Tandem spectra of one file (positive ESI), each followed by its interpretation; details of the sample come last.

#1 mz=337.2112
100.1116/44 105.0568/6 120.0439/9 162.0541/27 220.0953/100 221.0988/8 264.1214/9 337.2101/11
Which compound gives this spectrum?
C18H29N2O4+; most likely C18H28N2O4 as [M+H]+. No structure assigned. Likely class: Benzene and substituted derivatives. Retention time: 221 s.
Fragment ions: 100.1116 C6H14N+ | 162.0541 C9H8NO2+ | 220.0953 C12H14NO3+ | 264.1214 C14H18NO4+ (C4H11N lost) | 337.2101 C18H29N2O4+ precursor

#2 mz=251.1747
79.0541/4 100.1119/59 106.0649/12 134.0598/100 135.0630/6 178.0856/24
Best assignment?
C14H23N2O2+; most likely C14H22N2O2 as [M+H]+. No structure assigned. Retention time: 251 s.
Fragment ions: 79.0541 C6H7+ | 100.1119 C6H14N+ | 106.0649 C7H8N+ | 134.0598 C8H8NO+ | 178.0856 C10H12NO2+ (C4H11N lost)

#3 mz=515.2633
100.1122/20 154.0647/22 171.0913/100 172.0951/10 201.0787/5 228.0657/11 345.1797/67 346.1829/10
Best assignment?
Not annotated. Retention time: 268 s.

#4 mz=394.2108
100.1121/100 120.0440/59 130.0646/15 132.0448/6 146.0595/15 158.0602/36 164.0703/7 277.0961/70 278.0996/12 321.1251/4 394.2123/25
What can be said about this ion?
C23H28N3O3+; most likely C23H27N3O3 as [M+H]+. No structure assigned. Likely class: Benzene and substituted derivatives. Retention time: 270 s.
Fragment ions: 100.1121 C6H14N+ | 130.0646 C9H8N+ | 132.0448 C8H6NO+ | 146.0595 C9H8NO+ | 158.0602 C10H8NO+ | 164.0703 C9H10NO2+ | 277.0961 C17H13N2O2+ | 394.2123 C23H28N3O3+ precursor
Candidates for C23H27N3O3 [M+H]+, with the chance of each: CCN(CC)CCOC(=O)c1ccc(NCC(=O)c2c[nH]c3ccccc23)cc1: 12% | CCN(CC)CCOC(=O)c1ccc(NC(=O)Cc2c[nH]c3ccccc23)cc1: 4% | CCN(CC)CCOC(=O)c1ccc(NCc2cc(-c3ccccc3)no2)cc1 (in silico): 3% | none of these: 81%

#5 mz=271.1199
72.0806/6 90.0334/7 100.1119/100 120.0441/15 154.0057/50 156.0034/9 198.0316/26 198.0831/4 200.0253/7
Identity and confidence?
Best structure, with high confidence: Chloroprocaine, CCN(CC)CCOC(=O)c1ccc(N)cc1Cl (C13H19ClN2O2, [M+H]+). Likely class: Benzene and substituted derivatives. Retention time: 256 s.
Fragment ions: 72.0806 C4H10N+ | 90.0334 C6H4N+ | 100.1119 C6H14N+ | 154.0057 C7H5ClNO+ | 198.0316 C9H9ClNO2+ (C4H11N lost)
Candidates for C13H19ClN2O2 [M+H]+, with the chance of each: Chloroprocaine, CCN(CC)CCOC(=O)c1ccc(N)cc1Cl: 91% | none of these: 9%

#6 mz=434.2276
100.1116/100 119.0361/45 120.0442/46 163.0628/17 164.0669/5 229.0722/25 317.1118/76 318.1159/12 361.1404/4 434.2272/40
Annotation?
Unassigned. Retention time: 255 s.

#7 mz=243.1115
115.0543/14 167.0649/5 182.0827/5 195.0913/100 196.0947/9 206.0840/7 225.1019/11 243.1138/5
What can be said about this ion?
C14H15N2O2+; most likely C14H14N2O2 as [M+H]+. No structure assigned. Likely class: Harmala alkaloids. Retention time: 244 s.
Fragment ions: 115.0543 C9H7+ | 195.0913 C13H11N2+ (CH4O2 lost) | 225.1019 C14H13N2O+ (H2O lost) | 243.1138 C14H15N2O2+ precursor
Candidates for C14H14N2O2 [M+H]+, with the chance of each: Fusarindole C, OCCC(O)c1nccc2c1[nH]c1ccccc12: 49% | Cordysinin E, OCC(O)Cc1nccc2c1[nH]c1ccccc12: 6% | none of these: 45%

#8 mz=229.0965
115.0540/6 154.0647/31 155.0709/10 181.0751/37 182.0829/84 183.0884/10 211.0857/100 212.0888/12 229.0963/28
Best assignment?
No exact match. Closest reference: Velnacrine, Nc1c2c(nc3ccccc13)CCCC2O ([M+H]+ 215.1179), shifted by +13.9793 (+O -H2). 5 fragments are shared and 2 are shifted. Likely C13H12N2O2, observed as [M+H]+. The scaffold is a hypothesis. Retention time: 218 s.
Fragment ions: 115.0540 C9H7+ | 154.0647 C11H8N+ (C2H5NO2 lost) | 181.0751 C12H9N2+ (CH4O2 lost) | 211.0857 C13H11N2O+ (H2O lost) | 229.0963 C13H13N2O2+ precursor

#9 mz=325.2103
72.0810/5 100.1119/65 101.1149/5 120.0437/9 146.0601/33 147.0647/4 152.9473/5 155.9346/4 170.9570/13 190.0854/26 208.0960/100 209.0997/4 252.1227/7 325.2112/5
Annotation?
C17H29N2O4+; most likely C17H28N2O4 as [M+H]+. No structure assigned. Likely class: Benzene and substituted derivatives. Retention time: 276 s.
Fragment ions: 72.0810 C4H10N+ | 100.1119 C6H14N+ | 146.0601 C9H8NO+ | 208.0960 C11H14NO3+ | 252.1227 C13H18NO4+ (C4H11N lost) | 325.2112 C17H29N2O4+ precursor

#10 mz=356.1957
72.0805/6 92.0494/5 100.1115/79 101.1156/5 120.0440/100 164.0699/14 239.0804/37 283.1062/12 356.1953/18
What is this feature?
C20H26N3O3+; most likely C20H25N3O3 as [M+H]+. No structure assigned. Likely class: Benzene and substituted derivatives. Retention time: 270 s.
Fragment ions: 72.0805 C4H10N+ | 92.0494 C6H6N+ | 100.1115 C6H14N+ | 164.0699 C9H10NO2+ | 239.0804 C14H11N2O2+ | 283.1062 C16H15N2O3+ (C4H11N lost) | 356.1953 C20H26N3O3+ precursor

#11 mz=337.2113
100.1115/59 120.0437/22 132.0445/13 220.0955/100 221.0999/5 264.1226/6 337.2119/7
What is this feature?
C18H29N2O4+; most likely C18H28N2O4 as [M+H]+. No structure assigned. Likely class: Benzene and substituted derivatives. Retention time: 247 s.
Fragment ions: 100.1115 C6H14N+ | 132.0445 C8H6NO+ | 220.0955 C12H14NO3+ | 264.1226 C14H18NO4+ (C4H11N lost) | 337.2119 C18H29N2O4+ precursor

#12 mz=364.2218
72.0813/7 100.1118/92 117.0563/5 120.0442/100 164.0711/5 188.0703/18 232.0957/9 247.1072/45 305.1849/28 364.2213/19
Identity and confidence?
C19H30N3O4+; most likely C19H29N3O4 as [M+H]+. No structure assigned. Retention time: 247 s.
Fragment ions: 72.0813 C4H10N+ | 100.1118 C6H14N+ | 188.0703 C11H10NO2+ | 232.0957 C13H14NO3+ | 247.1072 C13H15N2O3+ | 305.1849 C17H25N2O3+ (C2H5NO lost) | 364.2213 C19H30N3O4+ precursor

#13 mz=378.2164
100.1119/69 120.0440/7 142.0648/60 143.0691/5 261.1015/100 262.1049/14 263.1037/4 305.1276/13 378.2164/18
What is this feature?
C23H28N3O2+; most likely C23H27N3O2 as [M+H]+. No structure assigned. Retention time: 244 s.
Fragment ions: 100.1119 C6H14N+ | 142.0648 C10H8N+ | 261.1015 C17H13N2O+ | 305.1276 C19H17N2O2+ (C4H11N lost) | 378.2164 C23H28N3O2+ precursor
Candidates for C23H27N3O2 [M+H]+, with the chance of each: CCN(CC)CCOC(=O)c1ccc(NCc2cnc3ccccc3c2)cc1 (in silico): 12% | none of these: 88%

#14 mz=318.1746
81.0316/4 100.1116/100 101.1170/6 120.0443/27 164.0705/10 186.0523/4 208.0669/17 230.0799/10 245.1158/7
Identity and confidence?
No annotation. Retention time: 259 s.

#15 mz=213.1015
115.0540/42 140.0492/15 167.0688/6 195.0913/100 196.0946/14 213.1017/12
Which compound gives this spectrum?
C13H13N2O+; most likely C13H12N2O as [M+H]+. No structure assigned. Retention time: 262 s.
Fragment ions: 115.0540 C9H7+ (C4H6N2O lost) | 140.0492 C10H6N+ (C3H7NO lost) | 195.0913 C13H11N2+ (H2O lost) | 213.1017 C13H13N2O+ precursor
Candidates for C13H12N2O [M+H]+, with the chance of each: Cordysinin C, CC(O)c1nccc2c1[nH]c1ccccc12: 49% | 2-(9H-beta-Carbolin-1-yl)ethanol, OCCc1nccc2c1[nH]c1ccccc12: 7% | 2-(1H-perimidin-2-yl)ethanol, OCCC1=Nc2cccc3cccc(c23)N1: 6% | 1-(1H-perimidin-2-yl)ethanol, CC(O)C1=Nc2cccc3cccc(c23)N1: 5% | none of these: 33%

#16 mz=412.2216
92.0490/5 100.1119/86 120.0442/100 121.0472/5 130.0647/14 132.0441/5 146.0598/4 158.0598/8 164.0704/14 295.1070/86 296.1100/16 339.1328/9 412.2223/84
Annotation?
C23H30N3O4+; most likely C23H29N3O4 as [M+H]+. No structure assigned. Likely class: Benzene and substituted derivatives. Retention time: 269 s.
Fragment ions: 92.0490 C6H6N+ | 100.1119 C6H14N+ | 130.0647 C9H8N+ | 132.0441 C8H6NO+ | 146.0598 C9H8NO+ | 158.0598 C10H8NO+ | 164.0704 C9H10NO2+ | 295.1070 C17H15N2O3+ | 339.1328 C19H19N2O4+ (C4H11N lost) | 412.2223 C23H30N3O4+ precursor
Candidates for C23H29N3O4 [M+H]+, with the chance of each: CCN(CC)CCOC(=O)c1ccc(NC(=O)Cc2ccc(NC(C)=O)cc2)cc1: 10% | none of these: 90%

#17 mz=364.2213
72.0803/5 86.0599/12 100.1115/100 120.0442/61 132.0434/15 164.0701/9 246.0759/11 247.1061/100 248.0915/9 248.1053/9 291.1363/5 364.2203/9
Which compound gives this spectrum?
C19H30N3O4+; most likely C19H29N3O4 as [M+H]+. No structure assigned. Retention time: 221 s.
Fragment ions: 72.0803 C4H10N+ | 86.0599 C4H8NO+ | 100.1115 C6H14N+ | 132.0434 C8H6NO+ | 164.0701 C9H10NO2+ | 247.1061 C13H15N2O3+ | 248.0915 C13H14NO4+ | 364.2203 C19H30N3O4+ precursor

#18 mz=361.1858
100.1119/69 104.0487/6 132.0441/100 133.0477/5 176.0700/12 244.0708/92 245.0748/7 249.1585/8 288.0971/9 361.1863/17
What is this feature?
C18H25N4O4+; most likely C18H24N4O4 as [M+H]+. No structure assigned. Likely class: Benzene and substituted derivatives. Retention time: 235 s.
Fragment ions: 100.1119 C6H14N+ | 104.0487 C7H6N+ | 132.0441 C8H6NO+ | 176.0700 C10H10NO2+ | 244.0708 C12H10N3O3+ | 249.1585 C14H21N2O2+ | 288.0971 C14H14N3O4+ (C4H11N lost) | 361.1863 C18H25N4O4+ precursor
Candidates for C18H24N4O4 [M+H]+, with the chance of each: CCN(CC)CCOC(=O)c1ccc(NCn2ccc(=O)[nH]c2=O)cc1 (in silico): 12% | none of these: 88%

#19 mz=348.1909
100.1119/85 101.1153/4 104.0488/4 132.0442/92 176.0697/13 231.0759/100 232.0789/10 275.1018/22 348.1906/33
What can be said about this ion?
C18H26N3O4+; most likely C18H25N3O4 as [M+H]+. No structure assigned. Likely class: Benzene and substituted derivatives. Retention time: 237 s.
Fragment ions: 100.1119 C6H14N+ | 104.0488 C7H6N+ | 132.0442 C8H6NO+ | 176.0697 C10H10NO2+ | 231.0759 C12H11N2O3+ | 275.1018 C14H15N2O4+ (C4H11N lost) | 348.1906 C18H26N3O4+ precursor
Candidates for C18H25N3O4 [M+H]+, with the chance of each: CCN(CC)CCOC(=O)c1ccc(NCN2C(=O)CCC2=O)cc1: 45% | CCN(CC)CCOC(=O)c1ccc(N2CC(C(N)=O)CC2=O)cc1 (in silico): 3% | none of these: 52%

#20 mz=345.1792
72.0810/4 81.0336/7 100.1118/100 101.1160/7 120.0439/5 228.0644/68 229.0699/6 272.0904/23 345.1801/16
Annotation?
C19H25N2O4+; most likely C19H24N2O4 as [M+H]+. No structure assigned. Likely class: Benzene and substituted derivatives. Retention time: 265 s.
Fragment ions: 72.0810 C4H10N+ | 81.0336 C5H5O+ | 100.1118 C6H14N+ | 228.0644 C13H10NO3+ | 272.0904 C15H14NO4+ (C4H11N lost) | 345.1801 C19H25N2O4+ precursor
Candidates for C19H24N2O4 [M+H]+, with the chance of each: CCN(CC)CCOC(=O)c1ccc(NCc2ccc(C=O)o2)cc1 (in silico): 13% | CCN(CC)CCOC(=O)c1ccc(NC(=O)c2ccc(C)o2)cc1: 11% | none of these: 76%

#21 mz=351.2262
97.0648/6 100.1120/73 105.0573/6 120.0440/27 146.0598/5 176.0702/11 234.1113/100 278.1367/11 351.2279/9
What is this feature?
C19H31N2O4+; most likely C19H30N2O4 as [M+H]+. No structure assigned. Likely class: Benzene and substituted derivatives. Retention time: 247 s.
Fragment ions: 97.0648 C6H9O+ | 100.1120 C6H14N+ | 146.0598 C9H8NO+ | 176.0702 C10H10NO2+ | 234.1113 C13H16NO3+ | 278.1367 C15H20NO4+ (C4H11N lost) | 351.2279 C19H31N2O4+ precursor

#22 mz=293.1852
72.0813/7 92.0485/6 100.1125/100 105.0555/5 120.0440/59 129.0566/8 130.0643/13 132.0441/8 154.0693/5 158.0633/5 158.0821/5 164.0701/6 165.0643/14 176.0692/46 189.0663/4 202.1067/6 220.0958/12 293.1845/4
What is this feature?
C16H25N2O3+; most likely C16H24N2O3 as [M+H]+. No structure assigned. Likely class: Benzene and substituted derivatives. Retention time: 253 s.
Fragment ions: 72.0813 C4H10N+ | 92.0485 C6H6N+ | 100.1125 C6H14N+ | 130.0643 C9H8N+ | 132.0441 C8H6NO+ | 164.0701 C9H10NO2+ | 165.0643 C8H9N2O2+ | 176.0692 C10H10NO2+ | 220.0958 C12H14NO3+ (C4H11N lost) | 293.1845 C16H25N2O3+ precursor
Candidates for C16H24N2O3 [M+H]+, with the chance of each: CCN(CC)CCOC(=O)c1ccc(NCCC=O)cc1 (in silico): 19% | none of these: 81%

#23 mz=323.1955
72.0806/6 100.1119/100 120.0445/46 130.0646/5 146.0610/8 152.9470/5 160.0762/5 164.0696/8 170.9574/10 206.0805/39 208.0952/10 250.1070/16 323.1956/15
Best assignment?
C17H27N2O4+; most likely C17H26N2O4 as [M+H]+. No structure assigned. Likely class: Benzene and substituted derivatives. Retention time: 252 s.
Fragment ions: 72.0806 C4H10N+ | 100.1119 C6H14N+ | 130.0646 C9H8N+ | 164.0696 C9H10NO2+ | 206.0805 C11H12NO3+ | 208.0952 C11H14NO3+ | 250.1070 C13H16NO4+ (C4H11N lost) | 323.1956 C17H27N2O4+ precursor

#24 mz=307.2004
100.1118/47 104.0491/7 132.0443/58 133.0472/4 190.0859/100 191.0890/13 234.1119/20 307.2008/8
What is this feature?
C17H27N2O3+; most likely C17H26N2O3 as [M+H]+. No structure assigned. Likely class: Benzene and substituted derivatives. Retention time: 267 s.
Fragment ions: 100.1118 C6H14N+ | 104.0491 C7H6N+ | 132.0443 C8H6NO+ | 190.0859 C11H12NO2+ | 234.1119 C13H16NO3+ (C4H11N lost) | 307.2008 C17H27N2O3+ precursor
Candidates for C17H26N2O3 [M+H]+, with the chance of each: CCN(CC)CCOC(=O)c1ccc(NCCC(C)=O)cc1 (in silico): 20% | none of these: 80%

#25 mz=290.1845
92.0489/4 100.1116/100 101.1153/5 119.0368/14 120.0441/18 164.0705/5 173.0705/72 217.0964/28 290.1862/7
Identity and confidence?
C16H24N3O2+; most likely C16H23N3O2 as [M+H]+. No structure assigned. Likely class: Benzene and substituted derivatives. Retention time: 263 s.
Fragment ions: 92.0489 C6H6N+ | 100.1116 C6H14N+ | 164.0705 C9H10NO2+ | 173.0705 C10H9N2O+ | 217.0964 C12H13N2O2+ (C4H11N lost) | 290.1862 C16H24N3O2+ precursor
Candidates for C16H23N3O2 [M+H]+, with the chance of each: 2-(diethylamino)ethyl 4-(2-cyanoethylamino)benzoate, CCN(CC)CCOC(=O)c1ccc(NCCC#N)cc1: 21% | none of these: 79%

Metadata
MS platform: ESI-qQTOF Impact II
Medium: A1 medium
Run type: medium control
Title: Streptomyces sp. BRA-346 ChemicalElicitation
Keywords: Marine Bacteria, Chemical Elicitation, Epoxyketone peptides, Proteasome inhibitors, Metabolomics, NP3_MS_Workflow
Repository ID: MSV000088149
